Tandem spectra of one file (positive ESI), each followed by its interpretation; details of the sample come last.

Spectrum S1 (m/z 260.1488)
    242.1385[100%] <C12H20NO4+ (H2O lost)>
    114.0913[59%] <C6H12NO+>
    142.0862[48%] <C7H12NO2+>
    170.0812[34%] <C8H12NO3+ (C4H10O2 lost)>
    132.1018[18%] <C6H14NO2+>
    84.0808[14%] <C5H10N+>
    214.1437[12%] <C11H20NO3+ (CH2O2 lost)>
    100.0756[10%] <C5H10NO+>
    243.1416[8%]
    86.0965[8%] <C5H12N+>
Result: Likely formula C12H21NO5 ([M+H]+, ion C12H22NO5+). Retention 99 s.

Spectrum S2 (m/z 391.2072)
    307.1643[100%] <C16H23N2O4+ (CH8O4 lost)>
    355.1863[89%] <C17H27N2O6+ (2 H2O lost)>
    230.1385[72%] <C11H20NO4+>
    116.0705[28%] <C5H10NO2+>
    164.1069[27%] <C10H14NO+>
    212.1280[19%] <C11H18NO3+>
    229.1544[15%] <C11H21N2O3+>
    373.1967[13%] <C17H29N2O7+ (H2O lost)>
    86.0964[13%] <C5H12N+>
    149.0233[11%] <C8H5O3+>
Result: Likely formula C17H30N2O8 ([M+H]+, ion C17H31N2O8+). Likely class: Carboxylic acids and derivatives. Retention 65 s.
Possible structures for C17H30N2O8 [M+H]+ (probability): 0.15 CC(C)CC(NCC(=O)C(O)C(O)C(O)CO)C(=O)N1CCCC1C(=O)O (in silico); 0.85 not listed

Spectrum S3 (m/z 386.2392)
    103.0389[100%] <C4H7O3+>
    89.0597[67%] <C4H9O2+>
    133.0859[62%]
    341.1807[45%] <C14H29O9+ (C2H7N lost)>
    87.0441[40%] <C4H7O2+>
    232.9276[35%]
    291.0056[22%]
    250.9391[21%]
    147.0648[18%] <C6H11O4+>
    309.0163[15%]
Result: Likely formula C16H32O9 ([M+NH4]+, ion C16H36NO9+). Retention 97 s.
Possible structures for C16H32O9 [M+NH4]+ (probability): 0.13 CCOC(=O)COCCOCCOCCOCCOCCOCCO; 0.87 not listed

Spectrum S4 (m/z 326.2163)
    89.0597[100%] <C4H9O2+>
    133.0859[62%]
    326.2169[28%] <C14H32NO7+ precursor>
    115.0753[13%] <C6H11O2+>
    87.0441[10%] <C4H7O2+>
    177.1122[9%] <C8H17O4+>
    237.1599[4%]
    221.1385[3%]
    73.0286[3%]
    309.1907[2%]
Result: Likely formula C14H28O7 ([M+NH4]+, ion C14H32NO7+). Retention 152 s.
Possible structures (probability): 0.45 21-Crown-7, C1COCCOCCOCCOCCOCCOCCO1 as [M+NH4]+; 0.12 C=COCCOCCOCCOCCOCCOCCO as [M+NH4]+; 0.07 2-methyl-1,3,6,9,12,15,18-heptaoxacycloicosane, CC1OCCOCCOCCOCCOCCOCCO1 as [M+NH4]+; 0.03 NCCOCCOCCOCCOCCOCCOCCO as [M+H]+; 0.33 not listed

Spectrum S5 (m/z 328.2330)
    89.0597[100%] <C4H9O2+>
    133.0859[71%]
    239.1490[17%] <C10H23O6+ (C4H11NO lost)>
    141.1021[16%]
    311.2053[11%] <C14H31O7+ (NH3 lost)>
    177.1122[8%] <C8H17O4+>
    87.0441[6%] <C4H7O2+>
    90.0630[6%]
    134.0891[4%]
    73.0650[4%] <C4H9O+>
Result: Likely formula C14H30O7 ([M+NH4]+, ion C14H34NO7+). Likely class: Organooxygen compounds. Retention 158 s.
Possible structures for C14H30O7 [M+NH4]+ (probability): 0.48 CCOCCOCCOCCOCCOCCOCCO; 0.03 CCC(O)COCCOCCOCCOCCOCCO; 0.49 not listed

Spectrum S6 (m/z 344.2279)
    89.0597[100%] <C4H9O2+ from *CCOCCO>
    133.0859[60%]
    327.1973[28%]
    237.1596[19%]
    177.1122[14%] <C8H17O4+ from *CCOCCOCCOCCO>
    158.1176[13%] <C8H16NO2+>
    112.1120[7%]
    188.0916[6%] <C8H14NO4+>
    87.0441[6%] <C4H7O2+>
    86.0965[5%]
Result: C14H30O8, seen as [M+NH4]+; assigned to heptaethylene glycol, OCCOCCOCCOCCOCCOCCOCCO. Retention 146 s.
Possible structures for C14H30O8 [M+NH4]+ (probability): 0.93 heptaethylene glycol, OCCOCCOCCOCCOCCOCCOCCO; 0.07 not listed

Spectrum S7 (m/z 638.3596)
    89.0597[100%] <C4H9O2+>
    133.0858[65%]
    177.1120[17%] <C8H17O4+>
    459.2797[12%] <C20H43O11+>
    87.0441[7%] <C4H7O2+>
    221.1384[3%]
    131.0702[3%]
Result: Likely formula C26H52O16 ([M+NH4]+, ion C26H56NO16+). Likely class: Organooxygen compounds. Retention 151 s.
Possible structures for C26H52O16 [M+NH4]+ (probability): 0.18 OCCOCCOCCOCCOCCOCCOCCOCCOCCOCCOC1OC(CO)C(O)C(O)C1O (in silico); 0.04 OCCOCCOCCOCCOCCOCCOCCOCCOCCOCCOCC1OC(O)C(O)C(O)C1O; 0.78 not listed

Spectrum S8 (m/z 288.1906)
    129.1021[100%] <C6H13N2O+>
    90.9766[51%]
    143.1178[47%] <C7H15N2O+>
    86.0964[43%] <C5H12N+>
    72.0810[41%] <C4H10N+>
    128.1069[38%] <C7H14NO+>
    157.0971[20%] <C7H13N2O2+>
    132.1019[18%] <C6H14NO2+>
    105.0698[13%] <C8H9+>
    70.0654[11%] <C4H8N+>
Result: Likely formula C13H25N3O4 ([M+H]+, ion C13H26N3O4+). Retention 119 s.
Possible structures for C13H25N3O4 [M+H]+ (probability): 0.07 Gly-Ile-Val, CCC(C)C(NC(=O)CN)C(=O)NC(C(=O)O)C(C)C; 0.06 Gly-Val-Ile, CCC(C)C(NC(=O)C(NC(=O)CN)C(C)C)C(=O)O; 0.87 not listed

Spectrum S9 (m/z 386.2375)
    103.0389[100%] <C4H7O3+>
    133.0859[61%]
    89.0597[58%] <C4H9O2+>
    341.1807[39%] <C14H29O9+ (C2H7N lost)>
    87.0441[30%] <C4H7O2+>
    232.9281[15%]
    131.0703[14%] <C6H11O3+>
    147.0652[12%] <C6H11O4+>
    177.1122[11%] <C8H17O4+>
    235.1172[9%]
Result: Likely formula C16H32O9 ([M+NH4]+, ion C16H36NO9+). Retention 129 s.
Possible structures for C16H32O9 [M+NH4]+ (probability): 0.14 CCOC(=O)COCCOCCOCCOCCOCCOCCO; 0.86 not listed

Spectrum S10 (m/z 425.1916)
    341.1497[100%] <C19H21N2O4+ (CH8O4 lost)>
    389.1708[81%] <C20H25N2O6+ (2 H2O lost)>
    116.0705[41%] <C5H10NO2+>
    264.1223[36%] <C14H18NO4+>
    213.1233[26%] <C10H17N2O3+>
    198.0912[22%] <C13H12NO+>
    263.1386[19%] <C14H19N2O3+>
    120.0808[19%] <C8H10N+>
    70.0654[19%] <C4H8N+>
    246.1123[12%] <C14H16NO3+>
Result: Likely formula C20H28N2O8 ([M+H]+, ion C20H29N2O8+). Likely class: Carboxylic acids and derivatives. Retention 135 s.
Possible structures for C20H28N2O8 [M+H]+ (probability): 0.13 O=C(CNC(Cc1ccccc1)C(=O)N1CCCC1C(=O)O)C(O)C(O)C(O)CO (in silico); 0.04 O=C(O)C1CCCN1C(=O)C(Cc1ccccc1)NCC1(O)OC(CO)C(O)C1O (in silico); 0.83 not listed

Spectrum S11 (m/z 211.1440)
    211.1441[100%] <C11H19N2O2+ precursor>
    193.1334[13%] <C11H17N2O+ (H2O lost)>
    111.0916[12%] <C6H11N2+>
    97.0760[3%] <C5H9N2+>
    139.0514[3%]
    201.0068[2%]
    84.9597[2%]
    101.0597[2%] <C5H9O2+>
    123.0916[2%] <C7H11N2+ (C4H8O2 lost)>
    86.0964[2%] <C5H12N+>
Result: Likely formula C11H18N2O2 ([M+H]+, ion C11H19N2O2+). Retention 108 s.

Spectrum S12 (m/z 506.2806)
    89.0597[100%] <C4H9O2+>
    133.0858[69%]
    327.2008[50%] <C14H31O8+>
    177.1120[18%] <C8H17O4+>
    283.1748[6%] <C12H27O7+>
    75.0444[4%] <C3H7O2+>
    85.0285[4%] <C4H5O2+>
    328.2052[4%]
    239.1491[3%]
    145.0494[3%]
Result: Likely formula C20H40O13 ([M+NH4]+, ion C20H44NO13+). Likely class: Organooxygen compounds. Retention 58 s.
Possible structures for C20H40O13 [M+NH4]+ (probability): 0.20 OCCOCCOCCOCCOCCOCCOCCOC1OC(CO)C(O)C(O)C1O (in silico); 0.80 not listed

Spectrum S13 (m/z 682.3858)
    89.0597[100%] <C4H9O2+>
    133.0859[61%]
    177.1121[15%] <C8H17O4+>
    87.0441[9%] <C4H7O2+>
    503.3061[6%] <C22H47O12+>
    131.0703[3%]
    221.1383[3%]
    90.0630[2%]
Result: Likely formula C28H56O17 ([M+NH4]+, ion C28H60NO17+). Likely class: Organooxygen compounds. Retention 159 s.
Possible structures for C28H56O17 [M+NH4]+ (probability): 0.16 OCCOCCOCCOCCOCCOCCOCCOCCOCCOCCOCCOC1OC(CO)C(O)C(O)C1O (in silico); 0.84 not listed

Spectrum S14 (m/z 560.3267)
    89.0597[100%] <C4H9O2+>
    133.0858[52%]
    99.0440[36%] <C5H7O2+>
    87.0441[28%] <C4H7O2+>
    111.0440[26%] <C6H7O2+>
    155.0701[20%] <C8H11O3+>
    69.0337[13%] <C4H5O+>
    83.0492[12%] <C5H7O+>
    177.1120[12%] <C8H17O4+>
    217.1070[10%] <C10H17O5+>
Result: Likely formula C24H46O13 ([M+NH4]+, ion C24H50NO13+). Retention 164 s.

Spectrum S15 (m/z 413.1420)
    136.0617[100%] <C5H6N5+ protonated adenine>
    162.0410[79%] <C6H4N5O+>
    281.0988[66%] <C10H13N6O4+ from *n1cnc2c(NC(=O)NC(C(=O)O)C(C)O)ncnc21>
    120.0655[17%] <C4H10NO3+ from *NC(C(=O)O)C(C)O>
    72.0811[4%]
    282.1022[3%]
    112.0756[3%]
Result: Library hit: N6-Threonylcarbamoyladenosine; C15H20N6O8; [M+H]+; C(=O)(Nc1ncnc2c1ncn2C1OC(CO)C(O)C1O)NC(C(=O)O)C(C)O. Regioisomers cannot be ruled out by MS2. Retention 108 s.

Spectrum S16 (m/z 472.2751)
    89.0597[100%] <C4H9O2+>
    133.0859[47%]
    99.0440[41%] <C5H7O2+>
    87.0441[40%] <C4H7O2+>
    111.0440[28%] <C6H7O2+>
    155.0702[24%] <C8H11O3+>
    455.2487[20%] <C20H39O11+ (NH3 lost)>
    69.0338[19%] <C4H5O+>
    83.0492[11%] <C5H7O+>
    125.0597[11%] <C7H9O2+>
Result: Likely formula C20H38O11 ([M+NH4]+, ion C20H42NO11+). Retention 151 s.
Possible structures for C20H38O11 [M+NH4]+ (probability): 0.12 OCCOCCOCCOCCOC1COC2C(OCCOCCOCCO)COC12 (in silico); 0.03 OCCOCCOCCOCCOC=COC=COCCOCCOCCOCCO (in silico); 0.85 not listed

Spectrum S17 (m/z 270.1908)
    103.0753[100%] <C5H11O2+>
    59.0496[78%] <C3H7O+>
    89.0597[75%] <C4H9O2+>
    253.1646[48%] <C11H25O6+ (NH3 lost)>
    133.0859[43%]
    140.1069[33%]
    147.1016[25%] <C7H15O3+>
    209.1274[17%]
    84.9598[14%]
    253.0318[13%]
Result: Composition C11H28NO6+; not identified further. Retention 103 s.

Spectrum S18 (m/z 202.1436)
    156.1383[100%] <C9H18NO+ (CH2O2 lost)>
    184.1331[65%] <C10H18NO2+ (H2O lost)>
    202.1438[54%] <C10H20NO3+ precursor>
    72.0810[35%] <C4H10N+>
    86.0965[30%] <C5H12N+>
    128.1069[18%] <C7H14NO+ (C3H6O2 lost)>
    116.0705[10%] <C5H10NO2+ (C5H10O lost)>
    84.9596[9%]
    156.1743[8%]
    142.1226[8%] <C8H16NO+ (C2H4O2 lost)>
Result: Likely formula C10H19NO3 ([M+H]+, ion C10H20NO3+). Likely class: Carboxylic acids and derivatives. Retention 132 s.

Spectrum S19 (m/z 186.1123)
    140.1069[100%] <C8H14NO+ (CH2O2 lost)>
    126.0549[84%] <C6H8NO2+ (C3H8O lost)>
    84.0444[31%] <C4H6NO+>
    71.0494[29%] <C4H7O+>
    84.9597[28%]
    186.1124[27%] <C9H16NO3+ precursor>
    112.1120[26%] <C7H14N+ (C2H2O3 lost)>
    144.0654[25%] <C6H10NO3+ (C3H6 lost)>
    70.0654[22%] <C4H8N+>
    98.0600[14%] <C5H8NO+ (C4H8O2 lost)>
Result: Likely formula C9H15NO3 ([M+H]+, ion C9H16NO3+). Retention 139 s.

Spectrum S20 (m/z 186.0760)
    126.0550[100%] <C6H8NO2+ (C2H4O2 lost)>
    84.0445[35%] <C4H6NO+>
    144.0655[26%] <C6H10NO3+ (C2H2O lost)>
    84.9598[26%]
    98.0601[13%] <C5H8NO+ (C3H4O3 lost)>
    124.0394[12%] <C6H6NO2+ (C2H6O2 lost)>
    186.0761[11%] <C8H12NO4+ precursor>
    184.0172[11%]
    168.0655[7%] <C8H10NO3+ (H2O lost)>
    60.0448[7%] <C2H6NO+>
Result: Composition C8H12NO4+; not identified further. Retention 71 s.
Possible structures for C8H13NO5 [M+H-H2O]+ (probability): 0.17 CC(=O)NC1C2OCC(O2)C(O)C1O; 0.83 not listed

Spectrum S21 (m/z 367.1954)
    103.0389[100%] <C4H7O3+>
    89.0597[56%] <C4H9O2+>
    87.0441[42%] <C4H7O2+>
    133.0859[23%]
    147.0650[10%] <C6H11O4+>
    90.9766[10%]
    131.0704[9%] <C6H11O3+>
    86.0966[8%]
    59.0496[8%] <C3H7O+>
    72.0810[8%]
Result: Likely formula C16H30O9 ([M+H]+, ion C16H31O9+). Retention 139 s.
Possible structures for C16H30O9 [M+H]+ (probability): 0.17 O=C1COCCOCCOCCOCCOCCOCCOCCO1 (in silico); 0.83 not listed

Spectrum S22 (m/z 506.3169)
    89.0598[100%] <C4H9O2+>
    133.0860[63%]
    87.0441[30%] <C4H7O2+>
    70.0655[20%]
    177.1124[13%] <C8H17O4+>
    103.0389[13%] <C4H7O3+>
    101.0599[8%] <C5H9O2+>
    131.0702[7%] <C6H11O3+>
    134.0890[6%]
    90.0630[6%]
Result: Composition C21H48NO12+; not identified further. Retention 158 s.

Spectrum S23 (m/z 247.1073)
    188.0706[100%] <C11H10NO2+ from *C(Cc1c[nH]c2ccccc12)C(=O)O>
    159.0918[96%] <C10H11N2+ tryptophan immonium>
    201.1022[68%] <C12H13N2O+ (CH2O2 lost)>
    130.0651[34%] <C9H8N+ indolylmethyl (quinolinium)>
    146.0600[25%] <C9H8NO+>
    205.0972[18%] <C11H13N2O2+ (C2H2O lost)>
    187.0865[14%] <C11H11N2O+ (C2H4O2 lost)>
    170.0601[13%] <C11H8NO+ (C2H7NO2 lost)>
    86.0965[12%]
    132.0808[11%] <C9H10N+ from *Cc1c[nH]c2ccccc12>
Result: [M+H]+ of N-Acetyltryptophan (C13H14N2O3); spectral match. CC(=O)NC(Cc1c[nH]c2ccccc12)C(=O)O. Class: Carboxylic acids and derivatives. Retention 171 s.

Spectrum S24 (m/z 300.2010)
    89.0597[100%] <C4H9O2+>
    156.1383[92%] <C9H18NO+>
    133.0858[57%]
    283.1745[34%] <C12H27O7+ (NH3 lost)>
    177.1121[15%]
    116.0705[14%]
    157.1436[9%]
    86.0964[9%]
    300.2003[7%] <C12H30NO7+ precursor>
    248.9400[6%]
Result: Composition C12H30NO7+; not identified further. Likely class: Organooxygen compounds. Retention 115 s.

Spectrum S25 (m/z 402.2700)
    89.0597[100%] <C4H9O2+>
    133.0859[64%]
    177.1122[16%] <C8H17O4+>
    126.0550[12%]
    87.0441[11%] <C4H7O2+>
    72.0810[7%]
    385.2429[6%] <C17H37O9+ (NH3 lost)>
    84.0446[5%]
    70.0654[5%]
    131.0701[4%] <C6H11O3+>
Result: Likely formula C17H36O9 ([M+NH4]+, ion C17H40NO9+). Retention 160 s.
Possible structures for C17H36O9 [M+NH4]+ (probability): 0.23 COCCOCCOCCOCCOCCOCCOCCOCCO; 0.06 OCCOCCOCCOCCCOCCOCCOCCOCCO (in silico); 0.03 OCCOCCOCCCOCCOCCOCCOCCOCCO (in silico); 0.68 not listed

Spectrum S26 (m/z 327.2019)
    89.0597[100%] <C4H9O2+ from *CCOCCO>
    133.0859[52%]
    103.0389[17%] <C4H7O3+>
    177.1124[12%] <C8H17O4+ from *CCOCCOCCOCCO>
    283.1747[11%] <C12H27O7+ (C2H4O lost)>
    261.0078[8%]
    87.0441[8%] <C4H7O2+>
    148.1120[5%]
    233.0131[5%]
    309.0093[4%]
Result: C14H30O8, seen as [M+H]+; assigned to heptaethylene glycol, OCCOCCOCCOCCOCCOCCOCCO. Likely class: Organooxygen compounds. Retention 99 s.
Possible structures for C14H30O8 [M+H]+ (probability): 0.95 heptaethylene glycol, OCCOCCOCCOCCOCCOCCOCCO; 0.05 not listed

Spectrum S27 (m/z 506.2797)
    89.0597[100%] <C4H9O2+>
    133.0858[73%]
    327.2009[60%] <C14H31O8+>
    177.1121[18%] <C8H17O4+>
    328.2045[4%]
    283.1745[3%]
    239.1490[3%]
    221.1383[3%]
    87.0441[3%]
    107.0702[2%]
Result: Likely formula C20H40O13 ([M+NH4]+, ion C20H44NO13+). Likely class: Organooxygen compounds. Retention 89 s.
Possible structures for C20H40O13 [M+NH4]+ (probability): 0.20 OCCOCCOCCOCCOCCOCCOCCOC1OC(CO)C(O)C(O)C1O (in silico); 0.80 not listed

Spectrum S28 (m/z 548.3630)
    89.0597[100%] <C4H9O2+>
    133.0859[70%]
    177.1121[19%] <C8H17O4+>
    87.0441[9%] <C4H7O2+>
    103.0389[5%] <C4H7O3+>
    503.3058[4%] <C22H47O12+ (C2H7N lost)>
    131.0703[4%]
    221.1384[3%]
    548.3636[3%] <C24H54NO12+ precursor>
    90.0630[2%]
Result: Likely formula C24H50O12 ([M+NH4]+, ion C24H54NO12+). Retention 169 s.
Possible structures for C24H50O12 [M+NH4]+ (probability): 0.13 CCOCCOCCOCCOCCOCCOCCOCCOCCOCCOCCOCCO (in silico); 0.87 not listed

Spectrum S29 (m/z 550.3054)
    89.0597[100%] <C4H9O2+>
    133.0859[65%]
    371.2276[32%] <C16H35O9+>
    177.1121[19%] <C8H17O4+>
    87.0440[4%] <C4H7O2+>
    283.1747[4%]
    372.2309[3%]
    327.2017[3%]
    90.0630[3%]
    221.1387[2%]
Result: Likely formula C22H44O14 ([M+NH4]+, ion C22H48NO14+). Likely class: Organooxygen compounds. Retention 124 s.
Possible structures for C22H44O14 [M+NH4]+ (probability): 0.20 OCCOCCOCCOCCOCCOCCOCCOCCOC1OC(CO)C(O)C(O)C1O (in silico); 0.80 not listed

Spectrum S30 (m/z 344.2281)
    89.0597[100%] <C4H9O2+>
    133.0858[70%]
    116.0705[27%]
    327.2002[24%] <C14H31O8+ (NH3 lost)>
    177.1122[15%] <C8H17O4+>
    87.0441[14%] <C4H7O2+>
    201.1233[13%]
    232.9281[11%]
    86.0965[8%]
    103.0389[7%] <C4H7O3+>
Result: Composition C14H34NO8+; not identified further. Likely class: Organooxygen compounds. Retention 102 s.

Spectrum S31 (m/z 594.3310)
    89.0597[100%] <C4H9O2+>
    133.0859[66%]
    415.2538[20%] <C18H39O10+>
    177.1121[16%] <C8H17O4+>
    87.0441[6%] <C4H7O2+>
    221.1385[3%]
    131.0701[2%]
    416.2572[2%]
    447.3471[2%]
    107.0703[2%]
Result: Likely formula C24H48O15 ([M+NH4]+, ion C24H52NO15+). Likely class: Organooxygen compounds. Retention 140 s.
Possible structures for C24H48O15 [M+NH4]+ (probability): 0.21 OCCOCCOCCOCCOCCOCCOCCOCCOCCOC1OC(CO)C(O)C(O)C1O (in silico); 0.79 not listed

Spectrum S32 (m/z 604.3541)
    89.0597[100%] <C4H9O2+>
    133.0859[61%]
    99.0440[23%] <C5H7O2+>
    87.0441[16%] <C4H7O2+>
    177.1120[16%] <C8H17O4+>
    173.0810[10%] <C8H13O4+>
    155.0701[9%] <C8H11O3+>
    129.0546[7%] <C6H9O3+>
    69.0337[7%] <C4H5O+>
    111.0440[7%] <C6H7O2+>
Result: Likely formula C26H50O14 ([M+NH4]+, ion C26H54NO14+). Retention 168 s.

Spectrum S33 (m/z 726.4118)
    89.0597[100%] <C4H9O2+>
    133.0859[59%]
    177.1121[15%] <C8H17O4+>
    87.0441[11%] <C4H7O2+>
    547.3320[4%]
    131.0703[4%]
    221.1385[3%]
    175.0965[2%]
Result: Likely formula C30H60O18 ([M+NH4]+, ion C30H64NO18+). Retention 165 s.
Possible structures for C30H60O18 [M+NH4]+ (probability): 0.18 OCCOCCOCCOCCOCCOCCOCCOCCOCCOCCOCCOCCOC1OC(CO)C(O)C(O)C1O (in silico); 0.82 not listed

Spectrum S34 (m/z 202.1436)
    156.1384[100%] <C9H18NO+ (CH2O2 lost)>
    184.1331[67%] <C10H18NO2+ (H2O lost)>
    202.1439[20%] <C10H20NO3+ precursor>
    86.0965[10%] <C5H12N+>
    84.9597[9%]
    100.0756[6%] <C5H10NO+>
    70.0654[6%] <C4H8N+>
    156.1740[6%]
    72.0811[5%] <C4H10N+>
    138.1275[4%] <C9H16N+ (CH2O2 + H2O lost)>
Result: Likely formula C10H19NO3 ([M+H]+, ion C10H20NO3+). Likely class: Carboxylic acids and derivatives. Retention 101 s.

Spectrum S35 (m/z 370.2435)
    89.0597[100%] <C4H9O2+>
    115.0753[88%] <C6H11O2+>
    133.0859[52%]
    87.0441[44%] <C4H7O2+>
    73.0287[23%] <C3H5O2+>
    370.2436[13%] <C16H36NO8+ precursor>
    177.1122[12%] <C8H17O4+>
    159.1016[7%] <C8H15O3+>
    88.0475[4%]
    131.0703[3%]
Result: Likely formula C16H32O8 ([M+NH4]+, ion C16H36NO8+). Retention 165 s.

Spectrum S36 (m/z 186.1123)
    126.0549[100%] <C6H8NO2+ (C3H8O lost)>
    140.1069[92%] <C8H14NO+ (CH2O2 lost)>
    84.0444[37%] <C4H6NO+>
    186.1124[31%] <C9H16NO3+ precursor>
    71.0494[30%] <C4H7O+>
    84.9597[29%]
    144.0655[27%] <C6H10NO3+ (C3H6 lost)>
    112.1120[26%] <C7H14N+ (C2H2O3 lost)>
    70.0654[22%] <C4H8N+>
    98.0600[14%] <C5H8NO+ (C4H8O2 lost)>
Result: Likely formula C9H15NO3 ([M+H]+, ion C9H16NO3+). Retention 105 s.

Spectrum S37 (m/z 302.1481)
    159.0917[100%] <C10H11N2+>
    285.1228[49%] <C16H17N2O3+ (NH3 lost)>
    170.0600[28%] <C11H8NO+>
    70.0654[24%]
    114.0549[23%]
    116.0706[23%]
    132.0807[22%] <C9H10N+>
    144.0807[15%] <C10H10N+>
    130.0650[12%]
    142.1226[10%]
Result: [M+H]+ of C16H19N3O3. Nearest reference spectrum trp-pro, C1(C(=O)O)CCCN1C(=O)C(N)Cc1c[nH]c2ccccc12; the fit is partial, so an isomer is as likely. Retention 153 s.

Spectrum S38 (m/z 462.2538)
    89.0597[100%] <C4H9O2+>
    283.1747[66%] <C12H27O7+>
    133.0859[58%]
    177.1123[16%] <C8H17O4+>
    284.1783[5%]
    195.1225[3%]
    239.1488[3%]
    85.0285[3%]
    90.0630[3%]
    447.3471[2%]
Result: Likely formula C18H36O12 ([M+NH4]+, ion C18H40NO12+). Likely class: Organooxygen compounds. Retention 71 s.
Possible structures for C18H36O12 [M+NH4]+ (probability): 0.20 OCCOCCOCCOCCOCCOCCOC1OC(CO)C(O)C(O)C1O (in silico); 0.80 not listed

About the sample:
Species: Homo sapiens
Mass spectrometer: Q Exactive
Study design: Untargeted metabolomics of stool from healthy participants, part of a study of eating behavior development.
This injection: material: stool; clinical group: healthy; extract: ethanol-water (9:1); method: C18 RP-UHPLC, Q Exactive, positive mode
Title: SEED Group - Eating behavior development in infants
